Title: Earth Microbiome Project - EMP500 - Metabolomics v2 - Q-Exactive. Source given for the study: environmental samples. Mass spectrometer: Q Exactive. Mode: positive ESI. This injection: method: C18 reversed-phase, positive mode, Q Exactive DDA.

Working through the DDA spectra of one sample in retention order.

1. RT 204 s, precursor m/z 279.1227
VS (70-100%): 137.060 [C8H9O2+]
M (10-30%): 67.054 [C5H7+] 81.070 [C6H9+] 95.086 [C7H11+] 279.121 [C15H19O5+ (precursor)]
W (0-10%): 91.054 [C7H7+] 93.070 [C7H9+] 131.085 [C10H11+] 145.101 [C11H13+] 147.117 [C11H15+] 149.060 [C9H9O2+] 159.117 [C12H15+] 163.074 169.101 [C13H13+] 187.111 [C13H15O+] 205.122 [C13H17O2+] 261.075 261.147
-> Ion formula C15H19O5+; adduct and structure open.

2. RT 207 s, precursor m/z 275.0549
VS (70-100%): 143.034 [C6H7O4+] 151.039 [C8H7O3+]
M (10-30%): 125.023 [C6H5O3+]
W (0-10%): 67.018 [C4H3O+] 97.028 195.029 247.108 275.055 [C14H11O6+ (precursor)]
-> Ion formula C14H11O6+; adduct and structure open.

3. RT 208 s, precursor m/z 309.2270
VS (70-100%): 59.050 [C3H7O+]
M (10-30%): 57.034 [C3H5O+] 81.070 [C6H9+] 93.070 [C7H9+] 95.086 [C7H11+] 117.091 [C6H13O2+]
W (0-10%): 67.055 [C5H7+] 73.032 79.055 [C6H7+] 91.008 105.070 [C8H9+] 107.086 [C8H11+] 117.070 [C9H9+] 119.085 [C9H11+] 140.829 182.789
-> Ion C15H33O6+, likely [M+H]+ of C15H32O6; structure open. Likely class: Organooxygen compounds.

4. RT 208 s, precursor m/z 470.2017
VS (70-100%): 305.138 [C17H21O5+]
S (30-70%): 287.128 [C17H19O4+]
M (10-30%): 163.039 [C9H7O3+]
W (0-10%): 130.050 137.060 [C8H9O2+] 148.060 181.049 [C9H9O4+] 183.112 269.118
-> Ion formula probably C22H32NO10+.

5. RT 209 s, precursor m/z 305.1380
VS (70-100%): 163.039 [C9H7O3+] 287.128 [C17H19O4+]
S (30-70%): 305.137 [C17H21O5+ (precursor)]
M (10-30%): 151.039 [C8H7O3+] 165.055 [C9H9O3+] 181.050 [C9H9O4+] 189.054 [C11H9O3+] 269.117 [C17H17O3+]
W (0-10%): 91.054 137.060 163.076 177.055 [C10H9O3+] 205.049 [C11H9O4+] 245.044 259.059 259.134 [C16H19O3+] 287.056 287.160
-> Ion formula C17H21O5+; adduct and structure open.

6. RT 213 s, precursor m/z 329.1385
VS (70-100%): 163.075 [C10H11O2+]
S (30-70%): 205.086 [C12H13O3+]
M (10-30%): 125.060 [C7H9O2+]
W (0-10%): 135.080 [C9H11O+] 329.139 [C19H21O5+ (precursor)]
-> Ion formula C19H21O5+; adduct and structure open.

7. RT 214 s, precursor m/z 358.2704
VS (70-100%): 86.097 [C5H12N+]
S (30-70%): 72.081 [C4H10N+] 185.165 [C10H21N2O+]
M (10-30%): 146.118 [C7H16NO2+] 199.181 [C11H23N2O+] 213.160 [C11H21N2O2+]
W (0-10%): 132.102 227.175 245.186
-> Ion C18H36N3O4+, likely [M+H]+ of C18H35N3O4; structure open. Likely class: Polypeptides.

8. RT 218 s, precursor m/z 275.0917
VS (70-100%): 229.086 [C14H13O3+]
S (30-70%): 98.060 151.039 [C8H7O3+] 257.081 [C15H13O4+] 275.092 [C15H15O5+ (precursor)]
M (10-30%): 67.055 [C5H7+] 81.070 [C6H9+] 109.065 [C7H9O+] 159.080 [C11H11O+] 173.133 179.034 [C9H7O4+] 187.075 [C12H11O2+] 201.091 [C13H13O2+] 211.075 [C14H11O2+] 215.070 [C13H11O3+] 239.071 [C15H11O3+] 258.186
W (0-10%): 185.096 [C13H13O+]
-> Ion formula C15H15O5+; adduct and structure open.
